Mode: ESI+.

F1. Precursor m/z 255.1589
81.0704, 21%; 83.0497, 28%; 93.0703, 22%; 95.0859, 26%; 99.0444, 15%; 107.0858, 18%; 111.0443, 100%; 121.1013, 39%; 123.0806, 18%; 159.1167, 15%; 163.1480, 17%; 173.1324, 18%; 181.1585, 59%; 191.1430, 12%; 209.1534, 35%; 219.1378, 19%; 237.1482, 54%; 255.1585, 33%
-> Ion formula C14H23O4+; adduct and structure open. It comes off at 442 s.
Assigned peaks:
m/z 255.1585 C14H23O4+ precursor
m/z 237.1482 C14H21O3+
m/z 219.1378 C14H19O2+
m/z 209.1534 C13H21O2+
m/z 191.1430 C13H19O+
m/z 181.1585 C12H21O+
m/z 173.1324 C13H17+
m/z 163.1480 C12H19+
m/z 159.1167 C12H15+
m/z 111.0443 C6H7O2+
m/z 107.0858 C8H11+
m/z 99.0444 C5H7O2+
m/z 95.0859 C7H11+
m/z 93.0703 C7H9+
m/z 83.0497 C5H7O+
m/z 81.0704 C6H9+

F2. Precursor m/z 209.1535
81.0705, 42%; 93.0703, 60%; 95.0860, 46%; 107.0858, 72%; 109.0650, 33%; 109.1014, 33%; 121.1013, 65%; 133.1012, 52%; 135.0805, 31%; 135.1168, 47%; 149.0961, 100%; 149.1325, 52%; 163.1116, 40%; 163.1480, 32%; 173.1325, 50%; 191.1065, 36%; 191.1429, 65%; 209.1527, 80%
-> Ion formula C13H21O2+; adduct and structure open. Co-elutes with F1, which gives this ion as a fragment: possibly formed in the source. It comes off at 444 s.
Assigned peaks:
m/z 209.1527 C13H21O2+ precursor
m/z 191.1429 C13H19O+
m/z 173.1325 C13H17+
m/z 163.1480 C12H19+
m/z 163.1116 C11H15O+
m/z 149.1325 C11H17+
m/z 149.0961 C10H13O+
m/z 135.1168 C10H15+
m/z 135.0805 C9H11O+
m/z 109.1014 C8H13+
m/z 109.0650 C7H9O+
m/z 107.0858 C8H11+
m/z 95.0860 C7H11+
m/z 93.0703 C7H9+
m/z 81.0705 C6H9+

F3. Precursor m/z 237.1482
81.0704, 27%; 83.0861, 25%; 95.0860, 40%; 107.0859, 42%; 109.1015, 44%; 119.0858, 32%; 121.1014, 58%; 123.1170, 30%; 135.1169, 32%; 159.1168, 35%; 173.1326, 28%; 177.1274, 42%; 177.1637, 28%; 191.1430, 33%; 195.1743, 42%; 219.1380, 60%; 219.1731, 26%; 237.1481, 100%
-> Likely formula C14H20O3 ([M+H]+, ion C14H21O3+). It comes off at 461 s.
Assigned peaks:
m/z 237.1481 C14H21O3+ precursor
m/z 219.1380 C14H19O2+
m/z 191.1430 C13H19O+
m/z 177.1274 C12H17O+
m/z 173.1326 C13H17+
m/z 159.1168 C12H15+
m/z 135.1169 C10H15+
m/z 123.1170 C9H15+
m/z 119.0858 C9H11+
m/z 109.1015 C8H13+
m/z 107.0859 C8H11+
m/z 95.0860 C7H11+
m/z 83.0861 C6H11+
m/z 81.0704 C6H9+

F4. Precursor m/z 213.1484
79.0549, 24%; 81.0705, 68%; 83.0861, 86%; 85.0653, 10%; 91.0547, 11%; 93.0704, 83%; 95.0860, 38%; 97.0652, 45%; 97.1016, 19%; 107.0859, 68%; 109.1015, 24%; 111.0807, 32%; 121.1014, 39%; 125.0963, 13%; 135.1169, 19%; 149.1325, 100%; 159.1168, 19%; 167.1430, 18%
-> Ion formula C12H21O3+; adduct and structure open. It comes off at 469 s.
Assigned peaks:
m/z 167.1430 C11H19O+
m/z 159.1168 C12H15+
m/z 149.1325 C11H17+
m/z 135.1169 C10H15+
m/z 125.0963 C8H13O+
m/z 111.0807 C7H11O+
m/z 109.1015 C8H13+
m/z 107.0859 C8H11+
m/z 97.1016 C7H13+
m/z 97.0652 C6H9O+
m/z 95.0860 C7H11+
m/z 93.0704 C7H9+
m/z 91.0547 C7H7+
m/z 85.0653 C5H9O+
m/z 83.0861 C6H11+
m/z 81.0705 C6H9+
m/z 79.0549 C6H7+

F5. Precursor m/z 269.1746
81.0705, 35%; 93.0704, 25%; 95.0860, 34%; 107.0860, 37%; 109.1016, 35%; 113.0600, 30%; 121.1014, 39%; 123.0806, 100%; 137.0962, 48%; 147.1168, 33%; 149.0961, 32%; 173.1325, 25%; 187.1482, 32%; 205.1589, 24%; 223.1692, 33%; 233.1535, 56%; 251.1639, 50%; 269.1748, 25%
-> Ion formula C15H25O4+; adduct and structure open. It comes off at 440 s.
Assigned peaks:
m/z 269.1748 C15H25O4+ precursor
m/z 251.1639 C15H23O3+
m/z 233.1535 C15H21O2+
m/z 223.1692 C14H23O2+
m/z 205.1589 C14H21O+
m/z 187.1482 C14H19+
m/z 173.1325 C13H17+
m/z 149.0961 C10H13O+
m/z 147.1168 C11H15+
m/z 137.0962 C9H13O+
m/z 113.0600 C6H9O2+
m/z 109.1016 C8H13+
m/z 107.0860 C8H11+
m/z 95.0860 C7H11+
m/z 93.0704 C7H9+
m/z 81.0705 C6H9+

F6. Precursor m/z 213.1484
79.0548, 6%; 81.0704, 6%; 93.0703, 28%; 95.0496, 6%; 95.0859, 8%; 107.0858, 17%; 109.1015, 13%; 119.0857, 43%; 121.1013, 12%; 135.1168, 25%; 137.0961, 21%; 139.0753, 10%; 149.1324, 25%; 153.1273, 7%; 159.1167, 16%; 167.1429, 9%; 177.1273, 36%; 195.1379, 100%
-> Ion formula C12H21O3+; adduct and structure open. It comes off at 439 s.
Assigned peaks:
m/z 195.1379 C12H19O2+
m/z 177.1273 C12H17O+
m/z 167.1429 C11H19O+
m/z 159.1167 C12H15+
m/z 153.1273 C10H17O+
m/z 149.1324 C11H17+
m/z 139.0753 C8H11O2+
m/z 137.0961 C9H13O+
m/z 135.1168 C10H15+
m/z 119.0857 C9H11+
m/z 109.1015 C8H13+
m/z 107.0858 C8H11+
m/z 95.0859 C7H11+
m/z 95.0496 C6H7O+
m/z 93.0703 C7H9+
m/z 81.0704 C6H9+
m/z 79.0548 C6H7+

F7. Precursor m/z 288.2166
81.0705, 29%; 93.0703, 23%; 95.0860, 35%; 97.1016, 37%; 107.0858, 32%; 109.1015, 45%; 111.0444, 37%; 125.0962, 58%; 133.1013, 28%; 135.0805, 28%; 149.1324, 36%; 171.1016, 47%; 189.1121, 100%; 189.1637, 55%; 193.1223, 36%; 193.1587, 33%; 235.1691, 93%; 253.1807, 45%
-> Ion formula C15H30NO4+; adduct and structure open. It comes off at 456 s.
Assigned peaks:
m/z 253.1807 C15H25O3+
m/z 235.1691 C15H23O2+
m/z 193.1587 C13H21O+
m/z 193.1223 C12H17O2+
m/z 189.1637 C14H21+
m/z 189.1121 C9H17O4+
m/z 171.1016 C9H15O3+
m/z 149.1324 C11H17+
m/z 135.0805 C9H11O+
m/z 125.0962 C8H13O+
m/z 111.0444 C6H7O2+
m/z 109.1015 C8H13+
m/z 107.0858 C8H11+
m/z 97.1016 C7H13+
m/z 95.0860 C7H11+
m/z 93.0703 C7H9+
m/z 81.0705 C6H9+

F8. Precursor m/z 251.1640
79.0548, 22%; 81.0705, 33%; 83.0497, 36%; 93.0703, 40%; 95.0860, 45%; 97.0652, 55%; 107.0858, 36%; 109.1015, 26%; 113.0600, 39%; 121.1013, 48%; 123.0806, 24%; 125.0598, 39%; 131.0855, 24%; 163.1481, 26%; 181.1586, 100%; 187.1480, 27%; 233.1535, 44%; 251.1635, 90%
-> Ion formula C15H23O3+; adduct and structure open. It comes off at 462 s.
Assigned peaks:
m/z 251.1635 C15H23O3+ precursor
m/z 233.1535 C15H21O2+
m/z 187.1480 C14H19+
m/z 181.1586 C12H21O+
m/z 163.1481 C12H19+
m/z 131.0855 C10H11+
m/z 125.0598 C7H9O2+
m/z 113.0600 C6H9O2+
m/z 109.1015 C8H13+
m/z 107.0858 C8H11+
m/z 97.0652 C6H9O+
m/z 95.0860 C7H11+
m/z 93.0703 C7H9+
m/z 83.0497 C5H7O+
m/z 81.0705 C6H9+
m/z 79.0548 C6H7+

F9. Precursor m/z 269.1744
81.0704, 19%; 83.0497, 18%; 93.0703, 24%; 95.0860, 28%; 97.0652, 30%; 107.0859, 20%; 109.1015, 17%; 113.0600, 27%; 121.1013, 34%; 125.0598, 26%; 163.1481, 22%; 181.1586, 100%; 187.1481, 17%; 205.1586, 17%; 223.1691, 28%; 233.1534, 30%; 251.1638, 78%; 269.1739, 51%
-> Ion formula C15H25O4+; adduct and structure open. It comes off at 463 s.
Assigned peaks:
m/z 269.1739 C15H25O4+ precursor
m/z 251.1638 C15H23O3+
m/z 233.1534 C15H21O2+
m/z 223.1691 C14H23O2+
m/z 205.1586 C14H21O+
m/z 187.1481 C14H19+
m/z 181.1586 C12H21O+
m/z 163.1481 C12H19+
m/z 125.0598 C7H9O2+
m/z 113.0600 C6H9O2+
m/z 109.1015 C8H13+
m/z 107.0859 C8H11+
m/z 97.0652 C6H9O+
m/z 95.0860 C7H11+
m/z 93.0703 C7H9+
m/z 83.0497 C5H7O+
m/z 81.0704 C6H9+

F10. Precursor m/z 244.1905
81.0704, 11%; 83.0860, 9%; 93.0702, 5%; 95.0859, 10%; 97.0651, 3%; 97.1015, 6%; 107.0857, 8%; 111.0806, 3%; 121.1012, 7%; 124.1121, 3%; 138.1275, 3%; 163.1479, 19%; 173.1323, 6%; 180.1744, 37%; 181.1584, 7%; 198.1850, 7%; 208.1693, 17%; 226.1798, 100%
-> Likely formula C13H25NO3 ([M+H]+, ion C13H26NO3+). Likely class: Fatty Acyls. It comes off at 441 s.
Structure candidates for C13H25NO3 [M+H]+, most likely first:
13-amino-13-oxotridecanoic acid, NC(=O)CCCCCCCCCCCC(=O)O (in silico), p=0.21
something else, p=0.79
Assigned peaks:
m/z 226.1798 C13H24NO2+
m/z 208.1693 C13H22NO+
m/z 198.1850 C12H24NO+
m/z 181.1584 C12H21O+
m/z 180.1744 C12H22N+
m/z 173.1323 C13H17+
m/z 163.1479 C12H19+
m/z 107.0857 C8H11+
m/z 97.1015 C7H13+
m/z 95.0859 C7H11+
m/z 93.0702 C7H9+
m/z 83.0860 C6H11+
m/z 81.0704 C6H9+

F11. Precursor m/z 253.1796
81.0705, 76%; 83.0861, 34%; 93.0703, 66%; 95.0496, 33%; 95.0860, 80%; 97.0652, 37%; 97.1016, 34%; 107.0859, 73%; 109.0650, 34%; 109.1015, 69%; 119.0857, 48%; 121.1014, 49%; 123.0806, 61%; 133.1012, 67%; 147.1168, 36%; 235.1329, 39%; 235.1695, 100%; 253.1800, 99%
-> Ion formula C15H25O3+; adduct and structure open. It comes off at 469 s.
Assigned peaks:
m/z 253.1800 C15H25O3+ precursor
m/z 235.1695 C15H23O2+
m/z 147.1168 C11H15+
m/z 119.0857 C9H11+
m/z 109.1015 C8H13+
m/z 109.0650 C7H9O+
m/z 107.0859 C8H11+
m/z 97.1016 C7H13+
m/z 97.0652 C6H9O+
m/z 95.0860 C7H11+
m/z 95.0496 C6H7O+
m/z 93.0703 C7H9+
m/z 83.0861 C6H11+
m/z 81.0705 C6H9+

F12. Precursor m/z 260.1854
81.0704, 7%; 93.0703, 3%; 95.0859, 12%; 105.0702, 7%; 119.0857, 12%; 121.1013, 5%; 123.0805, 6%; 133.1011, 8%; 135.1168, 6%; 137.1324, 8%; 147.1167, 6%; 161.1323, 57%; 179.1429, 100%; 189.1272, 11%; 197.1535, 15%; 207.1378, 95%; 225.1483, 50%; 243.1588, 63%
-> Likely formula C13H22O4 ([M+NH4]+, ion C13H26NO4+). It comes off at 455 s.
Assigned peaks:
m/z 243.1588 C13H23O4+
m/z 225.1483 C13H21O3+
m/z 207.1378 C13H19O2+
m/z 197.1535 C12H21O2+
m/z 189.1272 C13H17O+
m/z 179.1429 C12H19O+
m/z 161.1323 C12H17+
m/z 147.1167 C11H15+
m/z 137.1324 C10H17+
m/z 135.1168 C10H15+
m/z 119.0857 C9H11+
m/z 105.0702 C8H9+
m/z 95.0859 C7H11+
m/z 81.0704 C6H9+

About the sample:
Source given for the study: environmental samples
Acquired on: Q Exactive
Run details: setting: coastal seawater pier; material: seawater extracted on PPL resin; time: 20 h; treatment: xenobiotic mix spike; dose: 1 ng; storage ph: 7
Project: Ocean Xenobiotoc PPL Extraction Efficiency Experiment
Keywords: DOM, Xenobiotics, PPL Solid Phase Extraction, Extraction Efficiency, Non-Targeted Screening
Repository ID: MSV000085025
